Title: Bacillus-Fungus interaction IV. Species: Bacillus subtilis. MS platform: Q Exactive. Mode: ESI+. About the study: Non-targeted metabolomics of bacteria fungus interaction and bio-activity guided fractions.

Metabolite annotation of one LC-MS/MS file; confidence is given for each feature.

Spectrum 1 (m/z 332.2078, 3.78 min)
81.0701 | 3
83.0857 | 10 "C6H11+"
84.0446 | 45 "C4H6NO+"
91.0091 | 3
93.0698 | 6 "C7H9+"
95.0855 | 4 "C7H11+"
97.0650 | 5 "C6H9O+"
97.1014 | 6 "C7H13+"
102.0551 | 42 "C4H8NO2+"
105.0339 | 4
106.0498 | 12 "C3H8NO3+"
107.0856 | 6 "C8H11+"
120.0655 | 3
121.1009 | 5 "C9H13+"
123.1163 | 4 "C9H15+"
130.0500 | 100 "C5H8NO3+"
130.8548 | 3
148.0605 | 90 "C5H10NO4+"
149.0599 | 56 "C9H9O2+"
149.1325 | 16 "C11H17+"
167.1430 | 3
182.1186 | 4
184.1700 | 3
209.1543 | 7 "C13H21O2+"
296.1862 | 7 "C16H26NO4+"
314.1962 | 17 "C16H28NO5+"
332.2104 | 6 "C16H30NO6+ (precursor)"
-> Likely formula C16H29NO6 ([M+H]+, ion C16H30NO6+). Class: Carboxylic acids and derivatives.
Possible structures for C16H29NO6 [M+H]+ (probability): 3-hydroxyundecanoyl glutamic acid, CCCCCCCCC(O)CC(=O)NC(CCC(=O)O)C(=O)O (in silico), p=0.12 | something else, p=0.88

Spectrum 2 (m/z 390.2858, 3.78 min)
81.0701 | 2
83.0859 | 4
88.0394 | 11 "C3H6NO2+"
95.0855 | 4 "C7H11+"
97.1014 | 2
106.0500 | 100 "C3H8NO3+"
109.1013 | 5 "C8H13+"
119.0856 | 2
120.0659 | 3
123.1167 | 2
133.1012 | 2
135.1162 | 2
139.1714 | 1
147.1168 | 2
231.2104 | 3
232.1470 | 1
249.2214 | 2
249.7619 | 2
298.2005 | 4
328.2487 | 2
336.2528 | 3
354.2645 | 21 "C20H36NO4+"
372.2731 | 4
384.7022 | 2
-> Likely formula C20H39NO6 ([M+H]+, ion C20H40NO6+).

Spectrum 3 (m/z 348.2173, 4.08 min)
109.1014 | 2
115.0544 | 1
117.0699 | 3
128.0621 | 4
131.0858 | 4 "C10H11+"
133.0650 | 4
141.0700 | 18 "C11H9+"
143.0857 | 13 "C11H11+"
144.1384 | 2
148.1943 | 1
158.0967 | 100 "C11H12N+"
159.0806 | 13 "C11H11O+"
160.1119 | 2
163.1486 | 1
169.0648 | 20 "C12H9O+"
176.1072 | 58 "C11H14NO+"
186.0912 | 3
187.0755 | 50 "C12H11O2+"
204.1020 | 40 "C12H14NO2+"
222.1126 | 3
279.0898 | 2
284.2017 | 1
297.1027 | 2
302.1049 | 2
302.2110 | 1
304.1204 | 2
320.1124 | 5
330.2067 | 4 "C20H28NO3+"
-> Likely formula C20H29NO4 ([M+H]+, ion C20H30NO4+).
